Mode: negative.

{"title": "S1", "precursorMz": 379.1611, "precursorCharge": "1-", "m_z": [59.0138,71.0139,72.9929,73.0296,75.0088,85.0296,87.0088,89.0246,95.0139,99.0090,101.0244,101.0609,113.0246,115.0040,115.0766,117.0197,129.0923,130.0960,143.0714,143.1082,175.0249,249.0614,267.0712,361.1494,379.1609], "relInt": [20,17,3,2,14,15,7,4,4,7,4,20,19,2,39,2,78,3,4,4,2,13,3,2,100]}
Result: Assigned ions: 129.0923 C7H13O2-, 115.0766 C6H11O2-, 113.0246 C5H5O3-, 101.0609 C5H9O2-, 71.0139 C3H3O2-, 59.0138 C2H3O2-. Ion C16H27O10-, likely [M-H]- of C16H28O10; structure open. Class: Fatty Acyls. Confidence 0.96. CE 27.5.

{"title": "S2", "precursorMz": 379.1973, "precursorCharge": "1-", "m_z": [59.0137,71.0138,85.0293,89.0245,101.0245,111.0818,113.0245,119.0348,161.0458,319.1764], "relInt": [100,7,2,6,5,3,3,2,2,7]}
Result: Assigned ions: 319.1764 C15H27O7-, 71.0138 C3H3O2-, 59.0137 C2H3O2-. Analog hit: 2-(hydroxymethyl)-6-[[(1R,4S)-2,2,4-trimethyl-3-oxabicyclo[2.2.2]octan-5-yl]oxy]oxane-3,4,5-triol | CC1(C)OC2(C)CCC1CC2OC1OC(CO)C(O)C(O)C1O | [M+CH3COO]- | delta -12.0000 | -C. So [M+CH3COO]- of C15H28O7. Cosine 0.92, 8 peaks. CE 27.5.

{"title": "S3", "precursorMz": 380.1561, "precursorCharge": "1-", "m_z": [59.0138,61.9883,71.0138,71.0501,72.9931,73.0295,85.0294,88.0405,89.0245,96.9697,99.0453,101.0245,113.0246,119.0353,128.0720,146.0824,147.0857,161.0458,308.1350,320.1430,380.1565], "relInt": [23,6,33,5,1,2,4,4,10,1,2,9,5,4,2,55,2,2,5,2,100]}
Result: Assigned ions: 146.0824 C6H12NO3-, 71.0138 C3H3O2-, 59.0138 C2H3O2-. Ion formula C15H26NO10-; adduct and structure open. Class: Fatty Acyls. Confidence 1.00. CE 27.5.

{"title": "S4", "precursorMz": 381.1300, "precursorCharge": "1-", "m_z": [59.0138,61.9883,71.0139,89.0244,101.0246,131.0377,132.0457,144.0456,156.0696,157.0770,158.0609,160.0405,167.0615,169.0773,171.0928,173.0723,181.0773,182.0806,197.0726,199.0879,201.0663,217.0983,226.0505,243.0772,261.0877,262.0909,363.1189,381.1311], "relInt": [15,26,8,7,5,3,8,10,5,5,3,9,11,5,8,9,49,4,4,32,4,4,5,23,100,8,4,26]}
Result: Fragment formulas: 261.0877 C13H13N2O4-, 199.0879 C12H11N2O-, 181.0773 C12H9N2-. Ion formula C17H21N2O8-; adduct and structure open. Confidence 0.93. CE 27.5.

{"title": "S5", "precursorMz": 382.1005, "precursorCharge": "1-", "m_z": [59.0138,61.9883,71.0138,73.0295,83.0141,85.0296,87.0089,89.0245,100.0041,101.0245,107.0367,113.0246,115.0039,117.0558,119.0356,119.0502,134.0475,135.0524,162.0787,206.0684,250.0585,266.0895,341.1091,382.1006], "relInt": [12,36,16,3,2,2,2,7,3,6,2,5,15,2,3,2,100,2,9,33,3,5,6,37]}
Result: Characteristic ions: 134.0475 deprotonated adenine. C14H17N5O8, [M-H]-: S-N6-succinyladenosine or an isomer (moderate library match). O=C(O)CC(Nc1ncnc2c1ncn2C1OC(CO)C(O)C1O)C(=O)O. Class: Nucleosides, nucleotides, and analogues > Purine nucleosides. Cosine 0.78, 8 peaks. CE 27.5.

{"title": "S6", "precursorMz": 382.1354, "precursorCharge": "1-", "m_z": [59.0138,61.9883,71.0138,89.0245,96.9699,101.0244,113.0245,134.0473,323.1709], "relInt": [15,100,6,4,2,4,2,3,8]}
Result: Main product ions: 101.0244 C4H5O3-, 71.0138 C3H3O2-, 59.0138 C2H3O2-. Best ion formula, uncertain: C14H24NO11-. Confidence 0.62. CE 27.5.

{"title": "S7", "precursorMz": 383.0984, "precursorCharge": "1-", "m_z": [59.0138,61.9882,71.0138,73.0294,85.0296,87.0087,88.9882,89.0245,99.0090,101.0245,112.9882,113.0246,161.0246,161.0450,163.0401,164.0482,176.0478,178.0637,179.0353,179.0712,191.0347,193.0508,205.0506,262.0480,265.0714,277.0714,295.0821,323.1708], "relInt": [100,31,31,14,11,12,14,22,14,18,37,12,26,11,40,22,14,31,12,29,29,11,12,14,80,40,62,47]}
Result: Assigned ions: 265.0714 C13H13O6-, 59.0138 C2H3O2-. Formula only (level 4): ion C17H19O10-; adduct uncertain. CE 27.5.

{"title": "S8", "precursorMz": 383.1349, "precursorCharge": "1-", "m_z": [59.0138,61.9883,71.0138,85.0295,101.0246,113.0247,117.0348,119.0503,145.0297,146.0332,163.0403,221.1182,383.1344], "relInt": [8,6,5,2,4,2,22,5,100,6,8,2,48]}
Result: Assigned ions: 145.0297 C9H5O2-, 117.0348 C8H5O-. Ion C18H23O9-, likely [M-H]- of C18H24O9; structure open. Confidence 1.00. CE 27.5.
Ranked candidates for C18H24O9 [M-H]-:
  CC(COC(=O)C=Cc1ccc(O)cc1)OC1OC(CO)C(O)C(O)C1O 0.13
  CC(COC1OC(CO)C(O)C(O)C1O)OC(=O)C=Cc1ccc(O)cc1 (in silico) 0.04
  not listed 0.83

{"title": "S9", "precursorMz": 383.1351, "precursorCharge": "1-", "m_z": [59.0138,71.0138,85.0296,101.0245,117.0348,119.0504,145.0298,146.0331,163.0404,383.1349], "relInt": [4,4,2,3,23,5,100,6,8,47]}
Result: Assigned ions: 163.0404 C9H7O3-, 145.0298 C9H5O2-, 119.0504 C8H7O-, 117.0348 C8H5O-. Ion C18H23O9-, likely [M-H]- of C18H24O9; structure open. Confidence 1.00. CE 27.5.
Ranked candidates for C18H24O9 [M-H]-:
  CC(COC(=O)C=Cc1ccc(O)cc1)OC1OC(CO)C(O)C(O)C1O 0.13
  CC(COC1OC(CO)C(O)C(O)C1O)OC(=O)C=Cc1ccc(O)cc1 (in silico) 0.04
  not listed 0.83

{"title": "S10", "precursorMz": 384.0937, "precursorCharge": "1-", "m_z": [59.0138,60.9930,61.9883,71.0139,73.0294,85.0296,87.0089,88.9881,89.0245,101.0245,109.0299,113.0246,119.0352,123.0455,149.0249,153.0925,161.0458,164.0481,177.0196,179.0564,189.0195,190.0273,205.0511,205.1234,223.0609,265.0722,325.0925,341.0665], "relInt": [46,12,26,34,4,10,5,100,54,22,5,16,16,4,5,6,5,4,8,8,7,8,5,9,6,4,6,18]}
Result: Main product ions: 89.0245 C3H5O3-, 88.9881 C2HO4-, 71.0139 C3H3O2-, 59.0138 C2H3O2-. Best ion formula, uncertain: C16H18NO10-. Confidence 0.73. CE 27.5.

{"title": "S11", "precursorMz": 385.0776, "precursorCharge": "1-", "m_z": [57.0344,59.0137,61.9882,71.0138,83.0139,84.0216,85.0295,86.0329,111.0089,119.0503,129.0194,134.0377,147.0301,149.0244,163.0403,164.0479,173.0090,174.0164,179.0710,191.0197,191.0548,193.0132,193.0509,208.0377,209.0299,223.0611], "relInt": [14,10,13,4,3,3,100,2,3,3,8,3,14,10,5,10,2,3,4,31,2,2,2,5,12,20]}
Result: Assigned ions: 223.0611 C11H11O5-, 191.0197 C6H7O7-, 147.0301 C5H7O5-, 85.0295 C4H5O2-. Ion formula C16H17O11-; adduct and structure open. Class: Organooxygen compounds. Confidence 1.00. CE 27.5.

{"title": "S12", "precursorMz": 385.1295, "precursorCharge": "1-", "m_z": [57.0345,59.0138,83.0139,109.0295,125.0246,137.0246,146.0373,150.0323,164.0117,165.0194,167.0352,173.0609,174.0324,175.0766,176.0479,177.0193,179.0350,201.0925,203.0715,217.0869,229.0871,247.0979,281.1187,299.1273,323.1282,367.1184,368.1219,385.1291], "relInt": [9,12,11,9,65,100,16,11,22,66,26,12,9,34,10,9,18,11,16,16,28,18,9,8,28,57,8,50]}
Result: Peaks explained: 165.0194 C8H5O4-, 137.0246 C7H5O3-, 125.0246 C6H5O3-. Ion C21H21O7-, likely [M-H]- of C21H22O7; structure open. Confidence 0.97. CE 27.5.
